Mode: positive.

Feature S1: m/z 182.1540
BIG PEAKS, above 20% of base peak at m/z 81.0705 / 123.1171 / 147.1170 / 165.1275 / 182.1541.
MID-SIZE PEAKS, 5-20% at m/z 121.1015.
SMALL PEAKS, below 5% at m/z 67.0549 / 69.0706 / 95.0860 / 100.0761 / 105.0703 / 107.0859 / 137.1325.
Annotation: The ion is C11H20NO+. tR 8.0 min.
Peaks:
  m/z 67.0549 C5H7+
  m/z 69.0706 C5H9+
  m/z 81.0705 C6H9+
  m/z 95.0860 C7H11+ (loss of C4H9NO)
  m/z 100.0761 C5H10NO+ (loss of C6H10)
  m/z 105.0703 C8H9+ (loss of C3H11NO)
  m/z 107.0859 C8H11+ (loss of C3H9NO)
  m/z 121.1015 C9H13+ (loss of C2H7NO)
  m/z 123.1171 C9H15+ (loss of C2H5NO)
  m/z 137.1325 C10H17+ (loss of CH3NO)
  m/z 147.1170 C11H15+ (loss of H2O + NH3)
  m/z 165.1275 C11H17O+ (loss of NH3)
  m/z 182.1541 C11H20NO+ (precursor)

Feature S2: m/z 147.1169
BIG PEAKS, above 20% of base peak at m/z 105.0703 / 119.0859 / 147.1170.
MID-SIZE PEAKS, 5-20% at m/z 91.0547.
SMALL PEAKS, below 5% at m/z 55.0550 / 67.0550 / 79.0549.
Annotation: The ion is C11H15+. tR 8.0 min.
Peaks:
  m/z 55.0550 C4H7+ (loss of C7H8)
  m/z 67.0550 C5H7+ (loss of C6H8)
  m/z 79.0549 C6H7+ (loss of C5H8)
  m/z 91.0547 C7H7+ (loss of C4H8)
  m/z 105.0703 C8H9+ (loss of C3H6)
  m/z 119.0859 C9H11+ (loss of C2H4)
  m/z 147.1170 C11H15+ (precursor)

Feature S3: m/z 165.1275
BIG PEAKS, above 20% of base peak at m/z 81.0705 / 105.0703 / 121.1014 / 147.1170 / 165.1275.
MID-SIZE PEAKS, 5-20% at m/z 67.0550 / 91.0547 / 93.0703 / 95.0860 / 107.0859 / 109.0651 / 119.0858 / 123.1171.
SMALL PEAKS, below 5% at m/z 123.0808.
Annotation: The ion is C11H17O+. Likely class: Organooxygen compounds. May be an in-source fragment of S1. tR 8.0 min.
Peaks:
  m/z 67.0550 C5H7+ (loss of C6H10O)
  m/z 81.0705 C6H9+ (loss of C5H8O)
  m/z 91.0547 C7H7+ (loss of C4H10O)
  m/z 93.0703 C7H9+ (loss of C4H8O)
  m/z 95.0860 C7H11+ (loss of C4H6O)
  m/z 105.0703 C8H9+ (loss of C3H8O)
  m/z 107.0859 C8H11+ (loss of C3H6O)
  m/z 109.0651 C7H9O+ (loss of C4H8)
  m/z 119.0858 C9H11+ (loss of C2H6O)
  m/z 121.1014 C9H13+ (loss of C2H4O)
  m/z 123.0808 C8H11O+ (loss of C3H6)
  m/z 123.1171 C9H15+ (loss of C2H2O)
  m/z 147.1170 C11H15+ (loss of H2O)
  m/z 165.1275 C11H17O+ (precursor)

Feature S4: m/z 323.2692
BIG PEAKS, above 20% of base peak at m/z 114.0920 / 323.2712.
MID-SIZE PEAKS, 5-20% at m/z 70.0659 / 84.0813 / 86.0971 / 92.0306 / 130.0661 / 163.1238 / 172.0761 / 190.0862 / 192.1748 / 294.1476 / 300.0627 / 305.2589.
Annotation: The ion is C19H35N2O2+. tR 8.0 min.
Peaks:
  m/z 70.0659 C4H8N+
  m/z 84.0813 C5H10N+
  m/z 86.0971 C5H12N+
  m/z 114.0920 C6H12NO+
  m/z 130.0661 C9H8N+
  m/z 163.1238 C10H15N2+
  m/z 192.1748 C13H22N+
  m/z 323.2712 C19H35N2O2+ (precursor)

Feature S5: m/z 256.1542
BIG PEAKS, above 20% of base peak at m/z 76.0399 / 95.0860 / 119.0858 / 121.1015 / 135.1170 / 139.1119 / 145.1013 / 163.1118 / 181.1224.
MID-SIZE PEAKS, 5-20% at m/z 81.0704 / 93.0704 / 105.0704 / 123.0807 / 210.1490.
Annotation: The ion is C13H22NO4+. tR 8.0 min.
Peaks:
  m/z 76.0399 C2H6NO2+
  m/z 81.0704 C6H9+
  m/z 93.0704 C7H9+
  m/z 95.0860 C7H11+
  m/z 105.0704 C8H9+
  m/z 119.0858 C9H11+
  m/z 121.1015 C9H13+
  m/z 123.0807 C8H11O+
  m/z 135.1170 C10H15+
  m/z 139.1119 C9H15O+
  m/z 145.1013 C11H13+
  m/z 163.1118 C11H15O+ (loss of C2H7NO3)
  m/z 181.1224 C11H17O2+ (loss of C2H5NO2)
  m/z 210.1490 C12H20NO2+ (loss of CH2O2)

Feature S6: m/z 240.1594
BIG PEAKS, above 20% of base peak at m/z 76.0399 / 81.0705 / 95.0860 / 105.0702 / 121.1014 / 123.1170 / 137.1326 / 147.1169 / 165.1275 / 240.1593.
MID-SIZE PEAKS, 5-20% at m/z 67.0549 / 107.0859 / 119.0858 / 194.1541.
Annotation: The ion is C13H22NO3+. tR 8.0 min.
Peaks:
  m/z 67.0549 C5H7+
  m/z 76.0399 C2H6NO2+
  m/z 81.0705 C6H9+
  m/z 95.0860 C7H11+
  m/z 105.0702 C8H9+
  m/z 107.0859 C8H11+
  m/z 119.0858 C9H11+
  m/z 121.1014 C9H13+
  m/z 123.1170 C9H15+
  m/z 137.1326 C10H17+
  m/z 147.1169 C11H15+ (loss of C2H7NO3)
  m/z 165.1275 C11H17O+ (loss of C2H5NO2)
  m/z 194.1541 C12H20NO+ (loss of CH2O2)
  m/z 240.1593 C13H22NO3+ (precursor)

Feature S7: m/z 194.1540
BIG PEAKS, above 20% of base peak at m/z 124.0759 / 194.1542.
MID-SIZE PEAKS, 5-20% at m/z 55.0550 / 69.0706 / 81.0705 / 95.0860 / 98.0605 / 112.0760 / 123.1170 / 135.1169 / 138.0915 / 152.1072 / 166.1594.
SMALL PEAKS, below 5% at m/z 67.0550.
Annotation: The ion is C12H20NO+. Possibly an in-source product of S6. tR 8.0 min.
Peaks:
  m/z 55.0550 C4H7+
  m/z 67.0550 C5H7+
  m/z 69.0706 C5H9+
  m/z 81.0705 C6H9+
  m/z 95.0860 C7H11+ (loss of C5H9NO)
  m/z 98.0605 C5H8NO+ (loss of C7H12)
  m/z 112.0760 C6H10NO+ (loss of C6H10)
  m/z 123.1170 C9H15+ (loss of C3H5NO)
  m/z 124.0759 C7H10NO+ (loss of C5H10)
  m/z 135.1169 C10H15+ (loss of C2H5NO)
  m/z 138.0915 C8H12NO+ (loss of C4H8)
  m/z 152.1072 C9H14NO+ (loss of C3H6)
  m/z 166.1594 C11H20N+ (loss of CO)
  m/z 194.1542 C12H20NO+ (precursor)

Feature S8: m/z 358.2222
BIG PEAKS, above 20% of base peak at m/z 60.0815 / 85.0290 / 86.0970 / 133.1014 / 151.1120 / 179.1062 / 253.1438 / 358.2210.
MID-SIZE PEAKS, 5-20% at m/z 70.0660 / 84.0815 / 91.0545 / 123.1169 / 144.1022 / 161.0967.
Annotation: [M+H]+ of CAR 11:2;O2, C18H31NO6 (rule-based lipid annotation). The places of the oxygens and of any double bond are not determined. tR 8.0 min.
Peaks:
  m/z 60.0815 C3H10N+
  m/z 70.0660 C4H8N+
  m/z 84.0815 C5H10N+
  m/z 85.0290 C4H5O2+
  m/z 86.0970 C5H12N+
  m/z 91.0545 C7H7+
  m/z 123.1169 C9H15+
  m/z 133.1014 C10H13+
  m/z 144.1022 C7H14NO2+
  m/z 151.1120 C10H15O+
  m/z 161.0967 C11H13O+
  m/z 253.1438 C14H21O4+
  m/z 358.2210 C18H32NO6+ (precursor)

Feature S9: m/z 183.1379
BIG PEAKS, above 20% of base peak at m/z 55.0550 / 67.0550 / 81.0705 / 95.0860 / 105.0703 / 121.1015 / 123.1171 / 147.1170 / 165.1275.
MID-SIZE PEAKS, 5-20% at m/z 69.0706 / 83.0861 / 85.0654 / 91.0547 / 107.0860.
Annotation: The ion is C11H19O2+. tR 8.0 min.
Peaks:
  m/z 55.0550 C4H7+
  m/z 67.0550 C5H7+
  m/z 69.0706 C5H9+
  m/z 81.0705 C6H9+
  m/z 83.0861 C6H11+
  m/z 85.0654 C5H9O+ (loss of C6H10O)
  m/z 91.0547 C7H7+ (loss of C4H12O2)
  m/z 95.0860 C7H11+ (loss of C4H8O2)
  m/z 105.0703 C8H9+ (loss of C3H10O2)
  m/z 107.0860 C8H11+ (loss of C3H8O2)
  m/z 121.1015 C9H13+ (loss of C2H6O2)
  m/z 123.1171 C9H15+ (loss of C2H4O2)
  m/z 147.1170 C11H15+ (loss of 2 H2O)
  m/z 165.1275 C11H17O+ (loss of H2O)

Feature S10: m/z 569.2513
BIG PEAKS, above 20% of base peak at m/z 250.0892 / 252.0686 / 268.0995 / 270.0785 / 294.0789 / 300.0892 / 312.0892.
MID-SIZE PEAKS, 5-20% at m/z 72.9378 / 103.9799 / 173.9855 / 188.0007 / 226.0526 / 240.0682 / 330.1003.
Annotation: Unknown. tR 8.0 min.

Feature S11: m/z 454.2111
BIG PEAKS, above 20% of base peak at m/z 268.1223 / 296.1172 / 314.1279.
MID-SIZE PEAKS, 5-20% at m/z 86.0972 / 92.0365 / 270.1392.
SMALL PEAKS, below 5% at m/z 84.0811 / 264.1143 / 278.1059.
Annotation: Unassigned. tR 8.1 min.

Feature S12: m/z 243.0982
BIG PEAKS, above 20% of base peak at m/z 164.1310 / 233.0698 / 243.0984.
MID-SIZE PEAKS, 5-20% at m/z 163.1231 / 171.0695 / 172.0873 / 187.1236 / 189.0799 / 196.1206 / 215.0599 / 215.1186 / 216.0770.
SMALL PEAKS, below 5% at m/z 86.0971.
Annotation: Unknown. tR 8.1 min.

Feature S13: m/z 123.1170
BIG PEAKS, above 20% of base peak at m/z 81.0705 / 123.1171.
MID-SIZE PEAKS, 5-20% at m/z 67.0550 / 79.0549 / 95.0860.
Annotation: The ion is C9H15+. Possibly an in-source product of S9. tR 8.1 min.
Peaks:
  m/z 67.0550 C5H7+ (loss of C4H8)
  m/z 79.0549 C6H7+ (loss of C3H8)
  m/z 81.0705 C6H9+ (loss of C3H6)
  m/z 95.0860 C7H11+ (loss of C2H4)
  m/z 123.1171 C9H15+ (precursor)

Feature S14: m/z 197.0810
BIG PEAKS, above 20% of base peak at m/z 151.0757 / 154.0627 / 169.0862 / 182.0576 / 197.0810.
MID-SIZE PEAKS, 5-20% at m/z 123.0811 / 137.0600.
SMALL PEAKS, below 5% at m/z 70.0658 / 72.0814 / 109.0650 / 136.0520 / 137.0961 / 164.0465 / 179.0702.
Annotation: The ion is C10H13O4+. tR 8.1 min.
Peaks:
  m/z 109.0650 C7H9O+ (loss of C3H4O3)
  m/z 123.0811 C8H11O+ (loss of C2H2O3)
  m/z 136.0520 C8H8O2+•
  m/z 137.0600 C8H9O2+ (loss of C2H4O2)
  m/z 151.0757 C9H11O2+ (loss of CH2O2)
  m/z 154.0627 C8H10O3+•
  m/z 164.0465 C9H8O3+•
  m/z 169.0862 C9H13O3+ (loss of CO)
  m/z 179.0702 C10H11O3+ (loss of H2O)
  m/z 182.0576 C9H10O4+•
  m/z 197.0810 C10H13O4+ (precursor)

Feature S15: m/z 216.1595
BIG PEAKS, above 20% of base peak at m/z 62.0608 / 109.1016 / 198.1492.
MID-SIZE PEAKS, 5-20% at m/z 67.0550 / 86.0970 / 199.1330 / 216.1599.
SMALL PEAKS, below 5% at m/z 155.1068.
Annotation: Ion C11H22NO3+, likely [M+H]+ of C11H21NO3; structure open. Likely class: Organonitrogen compounds. tR 8.1 min.
Candidates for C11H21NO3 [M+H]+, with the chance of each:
  O=CCCCCCCCC(=O)NCCO (in silico) (0.11)
  CC(=O)CCCCCCC(=O)NCCO (in silico) (0.07)
  something else (0.82)
Peaks:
  m/z 62.0608 C2H8NO+
  m/z 67.0550 C5H7+
  m/z 86.0970 C5H12N+
  m/z 109.1016 C8H13+
  m/z 155.1068 C9H15O2+ (loss of C2H7NO)
  m/z 198.1492 C11H20NO2+ (loss of H2O)
  m/z 199.1330 C11H19O3+ (loss of NH3)
  m/z 216.1599 C11H22NO3+ (precursor)

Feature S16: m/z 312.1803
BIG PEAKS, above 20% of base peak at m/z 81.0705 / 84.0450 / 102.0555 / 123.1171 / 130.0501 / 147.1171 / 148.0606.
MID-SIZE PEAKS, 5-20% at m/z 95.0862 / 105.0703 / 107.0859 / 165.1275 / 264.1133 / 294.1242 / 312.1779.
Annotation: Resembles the [M+H-H2O]+ spectrum of 3-hydroxylauroyl glutamic acid (CCCCCCCCCC(O)CC(=O)NC(CCC(=O)O)C(=O)O, m/z 328.2118); the precursor differs by -CH4. Ion formula C16H26NO5+. The formula is firmer than the structure. tR 8.1 min.
Peaks:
  m/z 81.0705 C6H9+
  m/z 84.0450 C4H6NO+
  m/z 95.0862 C7H11+
  m/z 102.0555 C4H8NO2+
  m/z 105.0703 C8H9+
  m/z 107.0859 C8H11+
  m/z 123.1171 C9H15+
  m/z 130.0501 C5H8NO3+
  m/z 147.1171 C11H15+
  m/z 148.0606 C5H10NO4+
  m/z 165.1275 C11H17O+

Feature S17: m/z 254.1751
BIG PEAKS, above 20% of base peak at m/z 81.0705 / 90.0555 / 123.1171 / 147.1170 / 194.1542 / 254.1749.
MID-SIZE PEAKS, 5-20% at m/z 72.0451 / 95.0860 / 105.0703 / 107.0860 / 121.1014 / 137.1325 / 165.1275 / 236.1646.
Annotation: Level 3: related to FA 15:2 amide of alanine, with -C4H8 (-56.0626 Da). Ion C14H24NO3+, neutral C14H23NO3. The formula is firmer than the structure. tR 8.1 min.
Peaks:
  m/z 81.0705 C6H9+
  m/z 90.0555 C3H8NO2+
  m/z 95.0860 C7H11+
  m/z 105.0703 C8H9+
  m/z 107.0860 C8H11+
  m/z 121.1014 C9H13+
  m/z 123.1171 C9H15+
  m/z 137.1325 C10H17+
  m/z 147.1170 C11H15+
  m/z 165.1275 C11H17O+ (loss of C3H7NO2)
  m/z 254.1749 C14H24NO3+ (precursor)

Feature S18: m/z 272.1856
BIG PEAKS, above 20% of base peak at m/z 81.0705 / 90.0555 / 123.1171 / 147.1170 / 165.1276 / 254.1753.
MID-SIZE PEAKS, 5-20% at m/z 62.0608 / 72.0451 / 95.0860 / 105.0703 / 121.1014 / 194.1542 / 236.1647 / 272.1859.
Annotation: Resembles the [M+H]+ spectrum of 3-hydroxydecanoyl alanine (CCCCCCCC(O)CC(=O)NC(C)C(=O)O, m/z 260.1856); the precursor differs by +C. Formula C14H25NO4, [M+H]+. The scaffold is a hypothesis. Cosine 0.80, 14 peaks. tR 8.1 min.
Peaks:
  m/z 81.0705 C6H9+
  m/z 90.0555 C3H8NO2+
  m/z 95.0860 C7H11+
  m/z 105.0703 C8H9+
  m/z 121.1014 C9H13+
  m/z 123.1171 C9H15+
  m/z 147.1170 C11H15+
  m/z 165.1276 C11H17O+
  m/z 254.1753 C14H24NO3+ (loss of H2O)
  m/z 272.1859 C14H26NO4+ (precursor)

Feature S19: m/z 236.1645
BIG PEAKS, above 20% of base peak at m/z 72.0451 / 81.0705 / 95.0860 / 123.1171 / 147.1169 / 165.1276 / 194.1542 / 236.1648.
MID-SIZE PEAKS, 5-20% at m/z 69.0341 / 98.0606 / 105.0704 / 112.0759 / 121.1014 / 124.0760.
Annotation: The ion is C14H22NO2+. May be an in-source fragment of S17. tR 8.2 min.
Peaks:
  m/z 69.0341 C4H5O+
  m/z 72.0451 C3H6NO+
  m/z 81.0705 C6H9+
  m/z 95.0860 C7H11+
  m/z 98.0606 C5H8NO+
  m/z 105.0704 C8H9+
  m/z 112.0759 C6H10NO+
  m/z 121.1014 C9H13+
  m/z 123.1171 C9H15+
  m/z 124.0760 C7H10NO+
  m/z 147.1169 C11H15+ (loss of C3H7NO2)
  m/z 165.1276 C11H17O+ (loss of C3H5NO)
  m/z 194.1542 C12H20NO+ (loss of C2H2O)
  m/z 236.1648 C14H22NO2+ (precursor)

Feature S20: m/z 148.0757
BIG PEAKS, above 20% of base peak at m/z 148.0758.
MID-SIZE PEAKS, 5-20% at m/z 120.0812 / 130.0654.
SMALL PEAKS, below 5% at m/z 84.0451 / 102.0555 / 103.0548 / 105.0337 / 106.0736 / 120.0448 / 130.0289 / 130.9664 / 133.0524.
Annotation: Level 2: 3-methyl-2-oxindole | C9H9NO | [M+H]+ | CC1C(O)=Nc2ccccc21 Alternative with the same formula: Cc1c(O)[nH]c2ccccc12. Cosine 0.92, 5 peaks. tR 8.2 min.
Peaks:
  m/z 103.0548 C8H7+ (loss of CH3NO)
  m/z 105.0337 C7H5O+ (loss of C2H5N)
  m/z 120.0812 C8H10N+ (loss of CO)
  m/z 130.0654 C9H8N+ (loss of H2O)
  m/z 133.0524 C8H7NO+•
  m/z 148.0758 C9H10NO+ (precursor)

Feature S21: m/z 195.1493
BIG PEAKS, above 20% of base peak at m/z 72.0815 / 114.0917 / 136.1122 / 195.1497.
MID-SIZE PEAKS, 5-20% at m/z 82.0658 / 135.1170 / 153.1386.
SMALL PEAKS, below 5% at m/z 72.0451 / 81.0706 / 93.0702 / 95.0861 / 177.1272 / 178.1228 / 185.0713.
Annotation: The ion is C11H19N2O+. tR 8.2 min.
Peaks:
  m/z 72.0451 C3H6NO+
  m/z 72.0815 C4H10N+
  m/z 81.0706 C6H9+
  m/z 82.0658 C5H8N+
  m/z 93.0702 C7H9+
  m/z 95.0861 C7H11+
  m/z 114.0917 C6H12NO+ (loss of C5H7N)
  m/z 135.1170 C10H15+ (loss of CH4N2O)
  m/z 136.1122 C9H14N+ (loss of C2H5NO)
  m/z 153.1386 C9H17N2+ (loss of C2H2O)
  m/z 178.1228 C11H16NO+ (loss of NH3)
  m/z 195.1497 C11H19N2O+ (precursor)

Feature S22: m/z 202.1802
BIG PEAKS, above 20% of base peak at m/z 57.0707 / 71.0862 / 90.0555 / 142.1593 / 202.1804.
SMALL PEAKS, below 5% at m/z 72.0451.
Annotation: Ion C11H24NO2+, likely [M+H]+ of C11H23NO2; structure open. Likely class: Carboxylic acids and derivatives. tR 8.2 min.
Peaks:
  m/z 57.0707 C4H9+
  m/z 71.0862 C5H11+
  m/z 72.0451 C3H6NO+
  m/z 90.0555 C3H8NO2+
  m/z 142.1593 C9H20N+ (loss of C2H4O2)
  m/z 202.1804 C11H24NO2+ (precursor)

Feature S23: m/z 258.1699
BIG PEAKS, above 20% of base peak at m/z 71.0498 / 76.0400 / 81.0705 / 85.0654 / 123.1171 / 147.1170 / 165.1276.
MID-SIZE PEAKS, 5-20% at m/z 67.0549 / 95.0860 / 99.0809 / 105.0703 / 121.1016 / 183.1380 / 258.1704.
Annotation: Level 3: related to the [M+H]+ ion of 3-hydroxydecanoyl glycine, CCCCCCCC(O)CC(=O)NCC(=O)O, with +C (+12.0000 Da). Formula C13H23NO4, [M+H]+. The link is tentative. tR 8.2 min.
Peaks:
  m/z 67.0549 C5H7+
  m/z 71.0498 C4H7O+
  m/z 76.0400 C2H6NO2+
  m/z 81.0705 C6H9+
  m/z 95.0860 C7H11+
  m/z 105.0703 C8H9+
  m/z 121.1016 C9H13+
  m/z 123.1171 C9H15+
  m/z 147.1170 C11H15+
  m/z 165.1276 C11H17O+ (loss of C2H7NO3)
  m/z 258.1704 C13H24NO4+ (precursor)

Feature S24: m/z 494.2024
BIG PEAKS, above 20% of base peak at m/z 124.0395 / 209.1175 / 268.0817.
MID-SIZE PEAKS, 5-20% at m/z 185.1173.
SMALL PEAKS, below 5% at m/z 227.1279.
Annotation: The ion is C24H32NO10+. tR 8.2 min.
Peaks:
  m/z 124.0395 C6H6NO2+
  m/z 185.1173 C10H17O3+
  m/z 209.1175 C12H17O3+
  m/z 227.1279 C12H19O4+
  m/z 268.0817 C12H14NO6+

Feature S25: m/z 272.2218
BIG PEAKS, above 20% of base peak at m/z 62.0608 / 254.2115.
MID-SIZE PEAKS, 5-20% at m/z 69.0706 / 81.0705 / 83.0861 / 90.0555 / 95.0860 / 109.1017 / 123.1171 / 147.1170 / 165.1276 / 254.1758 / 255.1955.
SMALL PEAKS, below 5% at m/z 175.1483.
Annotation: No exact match. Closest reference: N-lauroylethanolamine, CCCCCCCCCCCC(=O)NCCO ([M+H]+ 244.2271), shifted by +27.9949 (+CO). Likely C15H29NO3, observed as [M+H]+. The formula is firmer than the structure. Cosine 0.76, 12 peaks. tR 8.2 min.
Peaks:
  m/z 62.0608 C2H8NO+
  m/z 69.0706 C5H9+
  m/z 81.0705 C6H9+
  m/z 83.0861 C6H11+
  m/z 90.0555 C3H8NO2+
  m/z 95.0860 C7H11+
  m/z 109.1017 C8H13+
  m/z 123.1171 C9H15+
  m/z 254.2115 C15H28NO2+ (loss of H2O)

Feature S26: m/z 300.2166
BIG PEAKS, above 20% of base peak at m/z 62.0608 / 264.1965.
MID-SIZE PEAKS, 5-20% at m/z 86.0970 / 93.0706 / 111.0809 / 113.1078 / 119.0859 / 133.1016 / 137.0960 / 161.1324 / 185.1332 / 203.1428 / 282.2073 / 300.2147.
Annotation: Ion C16H30NO4+, likely [M+H]+ of C16H29NO4; structure open. tR 8.2 min.
Peaks:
  m/z 62.0608 C2H8NO+
  m/z 86.0970 C5H12N+
  m/z 93.0706 C7H9+
  m/z 111.0809 C7H11O+
  m/z 119.0859 C9H11+
  m/z 133.1016 C10H13+
  m/z 137.0960 C9H13O+
  m/z 161.1324 C12H17+
  m/z 185.1332 C14H17+
  m/z 264.1965 C16H26NO2+ (loss of 2 H2O)
  m/z 282.2073 C16H28NO3+ (loss of H2O)
  m/z 300.2147 C16H30NO4+ (precursor)

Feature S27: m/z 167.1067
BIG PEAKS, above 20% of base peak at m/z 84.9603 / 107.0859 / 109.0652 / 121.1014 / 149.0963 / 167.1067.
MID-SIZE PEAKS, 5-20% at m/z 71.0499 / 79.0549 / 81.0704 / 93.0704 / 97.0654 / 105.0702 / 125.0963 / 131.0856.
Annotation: The ion is C10H15O2+. tR 8.3 min.
Peaks:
  m/z 71.0499 C4H7O+ (loss of C6H8O)
  m/z 79.0549 C6H7+ (loss of C4H8O2)
  m/z 81.0704 C6H9+ (loss of C4H6O2)
  m/z 93.0704 C7H9+ (loss of C3H6O2)
  m/z 97.0654 C6H9O+ (loss of C4H6O)
  m/z 105.0702 C8H9+ (loss of C2H6O2)
  m/z 107.0859 C8H11+ (loss of C2H4O2)
  m/z 109.0652 C7H9O+ (loss of C3H6O)
  m/z 121.1014 C9H13+ (loss of CH2O2)
  m/z 125.0963 C8H13O+ (loss of C2H2O)
  m/z 131.0856 C10H11+ (loss of 2 H2O)
  m/z 149.0963 C10H13O+ (loss of H2O)
  m/z 167.1067 C10H15O2+ (precursor)

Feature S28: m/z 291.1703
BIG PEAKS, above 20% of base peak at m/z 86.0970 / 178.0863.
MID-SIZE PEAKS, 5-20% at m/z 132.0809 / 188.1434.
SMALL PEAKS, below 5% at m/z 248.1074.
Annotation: Ion C16H23N2O3+, likely [M+H]+ of C16H22N2O3; structure open. Likely class: Carboxylic acids and derivatives. tR 8.3 min.
Candidates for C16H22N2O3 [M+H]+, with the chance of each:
  CCC(C)C(N)C(=O)N1Cc2ccccc2CC1C(=O)O (0.08)
  CC(C)CC(N)C(=O)N1Cc2ccccc2CC1C(=O)O (0.08)
  something else (0.84)
Peaks:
  m/z 86.0970 C5H12N+
  m/z 132.0809 C9H10N+
  m/z 178.0863 C10H12NO2+
  m/z 188.1434 C13H18N+

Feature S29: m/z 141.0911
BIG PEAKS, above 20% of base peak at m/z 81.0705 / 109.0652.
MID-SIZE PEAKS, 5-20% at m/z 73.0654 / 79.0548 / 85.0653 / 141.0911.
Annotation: The ion is C8H13O2+. tR 8.3 min.
Peaks:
  m/z 73.0654 C4H9O+ (loss of C4H4O)
  m/z 79.0548 C6H7+ (loss of C2H6O2)
  m/z 81.0705 C6H9+ (loss of C2H4O2)
  m/z 85.0653 C5H9O+ (loss of C3H4O)
  m/z 109.0652 C7H9O+ (loss of CH4O)
  m/z 141.0911 C8H13O2+ (precursor)

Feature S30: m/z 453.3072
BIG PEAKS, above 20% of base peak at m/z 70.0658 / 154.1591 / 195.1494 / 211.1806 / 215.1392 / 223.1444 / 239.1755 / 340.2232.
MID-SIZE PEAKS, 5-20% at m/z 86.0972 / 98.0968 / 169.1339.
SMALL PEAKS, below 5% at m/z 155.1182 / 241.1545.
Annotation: Ion C23H41N4O5+, likely [M+H]+ of C23H40N4O5; structure open. tR 8.4 min.
Peaks:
  m/z 70.0658 C4H8N+
  m/z 86.0972 C5H12N+
  m/z 98.0968 C6H12N+
  m/z 154.1591 C10H20N+
  m/z 155.1182 C8H15N2O+
  m/z 169.1339 C9H17N2O+
  m/z 195.1494 C11H19N2O+
  m/z 211.1806 C12H23N2O+
  m/z 215.1392 C10H19N2O3+
  m/z 223.1444 C12H19N2O2+
  m/z 239.1755 C13H23N2O2+

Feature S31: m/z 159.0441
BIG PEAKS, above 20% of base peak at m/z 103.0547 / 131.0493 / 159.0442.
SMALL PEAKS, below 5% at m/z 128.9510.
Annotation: The ion is C10H7O2+. tR 8.4 min.
Candidates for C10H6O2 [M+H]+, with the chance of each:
  1,2-Naphthoquinone, O=C1C=Cc2ccccc2C1=O (0.11)
  1,4-Naphthoquinone, O=C1C=CC(=O)c2ccccc21 (0.07)
  3-methylideneindene-1,2-dione, C=C1C(=O)C(=O)c2ccccc21 (0.05)
  something else (0.77)
Peaks:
  m/z 103.0547 C8H7+ (loss of C2O2)
  m/z 131.0493 C9H7O+ (loss of CO)
  m/z 159.0442 C10H7O2+ (precursor)

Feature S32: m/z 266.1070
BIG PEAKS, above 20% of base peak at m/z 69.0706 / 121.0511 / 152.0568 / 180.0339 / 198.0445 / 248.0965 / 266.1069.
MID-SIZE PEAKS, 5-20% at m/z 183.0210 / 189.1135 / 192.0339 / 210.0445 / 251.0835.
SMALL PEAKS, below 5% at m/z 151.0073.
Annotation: Ion C11H16N5OS+, likely [M+H]+ of C11H15N5OS; structure open. Likely class: Imidazopyrimidines. tR 8.4 min.
Candidates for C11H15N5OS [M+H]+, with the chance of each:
  CC(C)=CCNc1nc(S(C)=O)nc2nc[nH]c12 (in silico) (0.21)
  something else (0.79)
Peaks:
  m/z 69.0706 C5H9+
  m/z 121.0511 C5H5N4+
  m/z 151.0073 C5H3N4S+
  m/z 152.0568 C5H6N5O+
  m/z 180.0339 C6H6N5S+ (loss of C5H10O)
  m/z 189.1135 C10H13N4+ (loss of CH3NOS)
  m/z 192.0339 C7H6N5S+ (loss of C4H10O)
  m/z 198.0445 C6H8N5OS+ (loss of C5H8)
  m/z 210.0445 C7H8N5OS+ (loss of C4H8)
  m/z 266.1069 C11H16N5OS+ (precursor)

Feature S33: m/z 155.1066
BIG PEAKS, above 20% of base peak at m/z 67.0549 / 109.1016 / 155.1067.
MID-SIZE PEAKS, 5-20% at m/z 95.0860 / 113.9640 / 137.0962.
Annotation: Ion C9H15O2+, likely [M+H]+ of C9H14O2; structure open. tR 8.4 min.
Peaks:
  m/z 67.0549 C5H7+ (loss of C4H8O2)
  m/z 95.0860 C7H11+ (loss of C2H4O2)
  m/z 109.1016 C8H13+ (loss of CH2O2)
  m/z 137.0962 C9H13O+ (loss of H2O)
  m/z 155.1067 C9H15O2+ (precursor)

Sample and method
Organism or sample type: Caenorhabditis elegans
MS platform: Q Exactive HF
Study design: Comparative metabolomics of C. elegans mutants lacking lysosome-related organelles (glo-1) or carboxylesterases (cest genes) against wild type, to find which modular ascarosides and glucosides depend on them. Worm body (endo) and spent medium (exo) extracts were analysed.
Method: MS2 acquisition: top5
Material: spent medium (exo-metabolome)
Genotype: glo-1 null mutant
Study: Modular metabolite assembly in C. elegans depends on carboxylesterases and formation of lysosome-related organelles
Accession: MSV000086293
